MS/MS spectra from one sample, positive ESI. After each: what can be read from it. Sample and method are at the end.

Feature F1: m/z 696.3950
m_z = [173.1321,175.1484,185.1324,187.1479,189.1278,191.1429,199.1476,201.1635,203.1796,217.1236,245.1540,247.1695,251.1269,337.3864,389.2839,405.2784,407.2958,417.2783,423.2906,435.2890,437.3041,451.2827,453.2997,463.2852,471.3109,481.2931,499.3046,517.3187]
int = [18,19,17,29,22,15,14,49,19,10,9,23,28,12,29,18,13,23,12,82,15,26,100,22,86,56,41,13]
Likely formula C36H54O12 ([M+NH4]+, ion C36H58NO12+). Class: Prenol lipids. Estimated probability 0.98. Retention 5.6 min.
Assigned peaks: 517.3187: C33H43NO4+•; 499.3046: C30H43O6+; 471.3109: C29H43O5+; 453.2997: C29H41O4+; 437.3041: C29H41O3+; 423.2906: C28H39O3+; 407.2958: C28H39O2+; 251.1269: C14H19O4+; 247.1695: C16H23O2+; 245.1540: C16H21O2+; 203.1796: C15H23+; 201.1635: C15H21+; 199.1476: C15H19+; 191.1429: C13H19O+; 189.1278: C13H17O+; 187.1479: C14H19+; 185.1324: C14H17+; 175.1484: C13H19+; 173.1321: C13H17+

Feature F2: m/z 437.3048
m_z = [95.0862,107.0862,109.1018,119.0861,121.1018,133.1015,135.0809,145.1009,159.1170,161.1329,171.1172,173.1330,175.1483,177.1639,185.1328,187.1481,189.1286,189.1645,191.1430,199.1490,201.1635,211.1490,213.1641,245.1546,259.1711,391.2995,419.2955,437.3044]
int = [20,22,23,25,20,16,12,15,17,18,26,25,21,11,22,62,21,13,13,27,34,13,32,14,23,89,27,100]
Level 3: related to the [M+H-H2O]+ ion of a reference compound, C=C(C)C1CCC2(C(=O)O)CCC3(C)C(CCC4C5(C)CCC(=O)C(C)(C)C5C(O)CC43C)C12, with -CH4 (-16.0313 Da). That gives C29H41O3+. The link is tentative. Retention 5.5 min.
Assigned peaks: 437.3044: precursor; 419.2955: C29H39O2+; 391.2995: C28H39O+; 213.1641: C16H21+; 211.1490: C16H19+; 201.1635: C15H21+; 199.1490: C15H19+; 189.1645: C14H21+; 187.1481: C14H19+; 185.1328: C14H17+; 177.1639: C13H21+; 175.1483: C13H19+; 173.1330: C13H17+; 171.1172: C13H15+; 161.1329: C12H17+; 159.1170: C12H15+; 145.1009: C11H13+; 133.1015: C10H13+; 121.1018: C9H13+; 119.0861: C9H11+; 109.1018: C8H13+; 107.0862: C8H11+

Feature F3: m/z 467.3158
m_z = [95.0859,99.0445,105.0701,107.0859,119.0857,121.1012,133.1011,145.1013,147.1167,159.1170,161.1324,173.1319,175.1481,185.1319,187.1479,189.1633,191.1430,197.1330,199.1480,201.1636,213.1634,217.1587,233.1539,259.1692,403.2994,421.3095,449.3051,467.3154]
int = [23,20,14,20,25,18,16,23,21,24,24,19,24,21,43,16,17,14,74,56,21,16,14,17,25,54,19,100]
Composition C30H43O4+; not identified further. Estimated probability 1.00. Retention 5.6 min.
Assigned peaks: 467.3154: precursor; 449.3051: C30H41O3+; 421.3095: C29H41O2+; 403.2994: C29H39O+; 259.1692: C17H23O2+; 233.1539: C15H21O2+; 217.1587: C15H21O+; 213.1634: C16H21+; 201.1636: C15H21+; 199.1480: C15H19+; 197.1330: C15H17+; 191.1430: C13H19O+; 189.1633: C14H21+; 187.1479: C14H19+; 185.1319: C14H17+; 175.1481: C13H19+; 173.1319: C13H17+; 161.1324: C12H17+; 159.1170: C12H15+; 147.1167: C11H15+; 145.1013: C11H13+; 133.1011: C10H13+; 121.1012: C9H13+; 119.0857: C9H11+; 107.0859: C8H11+; 105.0701: C8H9+; 99.0445: C5H7O2+; 95.0859: C7H11+

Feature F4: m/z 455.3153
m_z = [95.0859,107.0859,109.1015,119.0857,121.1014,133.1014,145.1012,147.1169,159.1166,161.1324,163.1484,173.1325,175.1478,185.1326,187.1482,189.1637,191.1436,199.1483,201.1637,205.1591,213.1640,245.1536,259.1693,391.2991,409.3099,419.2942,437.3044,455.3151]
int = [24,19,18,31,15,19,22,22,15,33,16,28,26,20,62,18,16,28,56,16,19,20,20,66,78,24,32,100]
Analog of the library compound (C=C(C)C1CCC2(C(=O)O)CCC3(C)C(CCC4C5(C)CCC(=O)C(C)(C)C5C(O)CC43C)C12); mass difference -16.0313, -CH4. Formula C29H42O4, [M+H]+. The link is tentative. Retention 5.5 min.
Assigned peaks: 455.3151: precursor; 437.3044: C29H41O3+; 419.2942: C29H39O2+; 391.2991: C28H39O+; 213.1640: C16H21+; 205.1591: C14H21O+; 201.1637: C15H21+; 199.1483: C15H19+; 189.1637: C14H21+; 187.1482: C14H19+; 185.1326: C14H17+; 175.1478: C13H19+; 173.1325: C13H17+; 163.1484: C12H19+; 161.1324: C12H17+; 159.1166: C12H15+; 147.1169: C11H15+; 145.1012: C11H13+; 133.1014: C10H13+; 121.1014: C9H13+; 119.0857: C9H11+; 109.1015: C8H13+; 107.0859: C8H11+; 95.0859: C7H11+

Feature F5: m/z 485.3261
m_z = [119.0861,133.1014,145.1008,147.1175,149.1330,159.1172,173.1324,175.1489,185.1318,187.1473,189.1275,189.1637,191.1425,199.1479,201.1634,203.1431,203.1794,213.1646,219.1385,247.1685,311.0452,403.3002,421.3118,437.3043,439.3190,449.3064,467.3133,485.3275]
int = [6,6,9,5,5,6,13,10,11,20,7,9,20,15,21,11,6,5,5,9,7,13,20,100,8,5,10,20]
Composition C30H45O5+; not identified further. Class: Prenol lipids. Estimated probability 1.00. Retention 5.6 min.
Assigned peaks: 485.3275: precursor; 449.3064: C30H41O3+; 437.3043: C29H41O3+; 403.3002: C29H39O+; 247.1685: C16H23O2+; 219.1385: C14H19O2+; 213.1646: C16H21+; 203.1794: C15H23+; 203.1431: C14H19O+; 201.1634: C15H21+; 199.1479: C15H19+; 191.1425: C13H19O+; 189.1637: C14H21+; 189.1275: C13H17O+; 187.1473: C14H19+; 185.1318: C14H17+; 175.1489: C13H19+; 173.1324: C13H17+; 159.1172: C12H15+; 149.1330: C11H17+; 147.1175: C11H15+; 145.1008: C11H13+; 133.1014: C10H13+; 119.0861: C9H11+

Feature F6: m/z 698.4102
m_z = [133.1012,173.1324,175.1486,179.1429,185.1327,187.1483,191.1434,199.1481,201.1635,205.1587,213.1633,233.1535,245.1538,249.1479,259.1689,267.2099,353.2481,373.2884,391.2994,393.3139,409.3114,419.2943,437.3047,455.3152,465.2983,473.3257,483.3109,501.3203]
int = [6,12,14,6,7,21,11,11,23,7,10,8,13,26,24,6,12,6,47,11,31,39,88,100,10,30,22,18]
Likely formula C36H56O12 ([M+NH4]+, ion C36H60NO12+). Class: Prenol lipids. Estimated probability 1.00. Retention 5.5 min.
Assigned peaks: 501.3203: C30H45O6+; 473.3257: C29H45O5+; 455.3152: C29H43O4+; 409.3114: C28H41O2+; 373.2884: C28H37+; 353.2481: C24H33O2+; 267.2099: C20H27+; 259.1689: C17H23O2+; 249.1479: C15H21O3+; 245.1538: C16H21O2+; 233.1535: C15H21O2+; 213.1633: C16H21+; 205.1587: C14H21O+; 201.1635: C15H21+; 199.1481: C15H19+; 191.1434: C13H19O+; 187.1483: C14H19+; 185.1327: C14H17+; 179.1429: C12H19O+; 175.1486: C13H19+; 173.1324: C13H17+; 133.1012: C10H13+
Possible structures for C36H56O12 [M+NH4]+ (probability): Suavissimoside R1, CC1CCC2(C(=O)OC3OC(CO)C(O)C(O)C3O)CCC3(C)C(=CCC4C5(C)CC(O)C(O)C(C)(C(=O)O)C5CCC43C)C2C1(C)O: 0.09; CC1(C)CCC2(C(=O)OC3OC(CO)C(O)C(O)C3O)CCC3(C)C(=CCC4C5(C)CC(O)C(O)C(C)(OC=O)C5CCC43C)C2C1O: 0.04; none of these: 0.87

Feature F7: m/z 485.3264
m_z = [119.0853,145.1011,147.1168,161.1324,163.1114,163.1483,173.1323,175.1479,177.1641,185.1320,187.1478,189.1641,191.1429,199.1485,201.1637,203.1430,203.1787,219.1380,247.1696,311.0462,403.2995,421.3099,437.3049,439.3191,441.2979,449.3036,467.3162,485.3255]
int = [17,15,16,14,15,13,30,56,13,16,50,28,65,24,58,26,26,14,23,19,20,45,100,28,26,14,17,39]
Composition C30H45O5+; not identified further. Class: Prenol lipids. Estimated probability 1.00. Retention 5.5 min.
Assigned peaks: 485.3255: precursor; 467.3162: C30H43O4+; 437.3049: C29H41O3+; 421.3099: C29H41O2+; 403.2995: C29H39O+; 247.1696: C16H23O2+; 219.1380: C14H19O2+; 203.1787: C15H23+; 203.1430: C14H19O+; 201.1637: C15H21+; 199.1485: C15H19+; 191.1429: C13H19O+; 189.1641: C14H21+; 187.1478: C14H19+; 185.1320: C14H17+; 177.1641: C13H21+; 175.1479: C13H19+; 173.1323: C13H17+; 163.1483: C12H19+; 163.1114: C11H15O+; 161.1324: C12H17+; 147.1168: C11H15+; 145.1011: C11H13+; 119.0853: C9H11+

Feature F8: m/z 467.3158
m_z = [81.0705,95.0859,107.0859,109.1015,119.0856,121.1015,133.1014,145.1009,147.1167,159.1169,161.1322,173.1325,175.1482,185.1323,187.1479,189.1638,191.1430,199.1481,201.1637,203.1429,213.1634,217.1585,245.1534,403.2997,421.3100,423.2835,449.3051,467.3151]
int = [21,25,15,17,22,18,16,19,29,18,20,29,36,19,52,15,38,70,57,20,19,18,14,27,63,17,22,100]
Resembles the [M+H-H2O]+ spectrum of Asiatic Acid (CC1CCC2(C(=O)O)CCC3(C)C(=CCC4C5(C)CC(O)C(O)C(C)(CO)C5CCC43C)C2C1C, m/z 471.3469); the precursor differs by -H4. Ion formula C30H43O4+. Treat the relationship as a lead only. Possibly an in-source product of F7. Retention 5.5 min.
Assigned peaks: 467.3151: precursor; 449.3051: C30H41O3+; 421.3100: C29H41O2+; 403.2997: C29H39O+; 213.1634: C16H21+; 201.1637: C15H21+; 199.1481: C15H19+; 191.1430: C13H19O+; 189.1638: C14H21+; 187.1479: C14H19+; 185.1323: C14H17+; 175.1482: C13H19+; 173.1325: C13H17+; 161.1322: C12H17+; 159.1169: C12H15+; 147.1167: C11H15+; 145.1009: C11H13+; 133.1014: C10H13+; 121.1015: C9H13+; 119.0856: C9H11+; 109.1015: C8H13+; 107.0859: C8H11+; 95.0859: C7H11+; 81.0705: C6H9+

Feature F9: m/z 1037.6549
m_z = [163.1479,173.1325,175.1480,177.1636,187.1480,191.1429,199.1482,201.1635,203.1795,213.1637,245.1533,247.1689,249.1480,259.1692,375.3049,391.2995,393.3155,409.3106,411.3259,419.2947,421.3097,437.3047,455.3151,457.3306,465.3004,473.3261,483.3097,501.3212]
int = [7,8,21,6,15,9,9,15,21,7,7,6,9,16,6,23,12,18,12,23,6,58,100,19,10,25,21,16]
Composition C60H93O14+; not identified further. Estimated probability 0.97. Retention 5.5 min.
Assigned peaks: 501.3212: C30H45O6+; 483.3097: C30H43O5+; 473.3261: C29H45O5+; 465.3004: C30H41O4+; 457.3306: C29H45O4+; 455.3151: C29H43O4+; 437.3047: C29H41O3+; 421.3097: C29H41O2+; 419.2947: C29H39O2+; 411.3259: C28H43O2+; 409.3106: C28H41O2+; 393.3155: C28H41O+; 391.2995: C28H39O+; 375.3049: C28H39+; 259.1692: C17H23O2+; 249.1480: C15H21O3+; 247.1689: C16H23O2+; 245.1533: C16H21O2+; 213.1637: C16H21+; 203.1795: C15H23+; 201.1635: C15H21+; 199.1482: C15H19+; 191.1429: C13H19O+; 187.1480: C14H19+; 177.1636: C13H21+; 175.1480: C13H19+; 173.1325: C13H17+; 163.1479: C12H19+

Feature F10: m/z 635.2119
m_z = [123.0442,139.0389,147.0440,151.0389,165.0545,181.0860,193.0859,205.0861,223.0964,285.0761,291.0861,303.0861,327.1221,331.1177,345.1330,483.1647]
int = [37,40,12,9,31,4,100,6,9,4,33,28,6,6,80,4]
Likely formula C34H34O12 ([M+H]+, ion C34H35O12+). Class: Flavonoids. Estimated probability 0.99. Retention 5.5 min.
Assigned peaks: 345.1330: C19H21O6+; 331.1177: C18H19O6+; 327.1221: C19H19O5+; 303.0861: C16H15O6+; 291.0861: C15H15O6+; 223.0964: C12H15O4+; 205.0861: C12H13O3+; 193.0859: C11H13O3+; 165.0545: C9H9O3+; 151.0389: C8H7O3+; 147.0440: C9H7O2+; 139.0389: C7H7O3+; 123.0442: C7H7O2+

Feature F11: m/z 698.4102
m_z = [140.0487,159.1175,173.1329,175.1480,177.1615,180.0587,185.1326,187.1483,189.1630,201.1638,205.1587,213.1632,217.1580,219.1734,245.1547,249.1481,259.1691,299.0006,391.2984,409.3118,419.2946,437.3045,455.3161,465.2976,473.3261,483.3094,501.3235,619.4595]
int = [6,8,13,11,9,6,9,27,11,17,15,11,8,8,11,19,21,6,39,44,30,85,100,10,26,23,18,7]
Likely formula C36H56O12 ([M+NH4]+, ion C36H60NO12+). Class: Prenol lipids. Estimated probability 0.98. Retention 5.5 min.
Assigned peaks: 501.3235: C33H43NO3+•; 473.3261: C29H45O5+; 455.3161: C29H43O4+; 259.1691: C17H23O2+; 249.1481: C15H21O3+; 217.1580: C15H21O+; 213.1632: C16H21+; 205.1587: C14H21O+; 201.1638: C15H21+; 189.1630: C14H21+; 187.1483: C14H19+; 185.1326: C14H17+; 175.1480: C13H19+; 173.1329: C13H17+; 159.1175: C12H15+
Possible structures for C36H56O12 [M+NH4]+ (probability): Suavissimoside R1, CC1CCC2(C(=O)OC3OC(CO)C(O)C(O)C3O)CCC3(C)C(=CCC4C5(C)CC(O)C(O)C(C)(C(=O)O)C5CCC43C)C2C1(C)O: 0.09; CC1(C)CCC2(C(=O)OC3OC(CO)C(O)C(O)C3O)CCC3(C)C(=CCC4C5(C)CC(O)C(O)C(C)(OC=O)C5CCC43C)C2C1O: 0.04; none of these: 0.87

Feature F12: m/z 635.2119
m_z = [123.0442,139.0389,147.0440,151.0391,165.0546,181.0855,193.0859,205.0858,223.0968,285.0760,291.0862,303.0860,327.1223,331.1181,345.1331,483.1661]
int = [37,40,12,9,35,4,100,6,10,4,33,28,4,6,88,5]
Likely formula C34H34O12 ([M+H]+, ion C34H35O12+). Class: Flavonoids. Estimated probability 0.99. Retention 5.6 min.
Assigned peaks: 483.1661: C26H27O9+; 345.1331: C19H21O6+; 331.1181: C18H19O6+; 327.1223: C19H19O5+; 303.0860: C16H15O6+; 291.0862: C15H15O6+; 223.0968: C12H15O4+; 205.0858: C12H13O3+; 193.0859: C11H13O3+; 165.0546: C9H9O3+; 151.0391: C8H7O3+; 147.0440: C9H7O2+; 139.0389: C7H7O3+; 123.0442: C7H7O2+

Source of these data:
Source: Quercus suber
MS platform: Orbitrap Fusion
Material: leaf
Setting: botanical garden, adult live plants
Dataset: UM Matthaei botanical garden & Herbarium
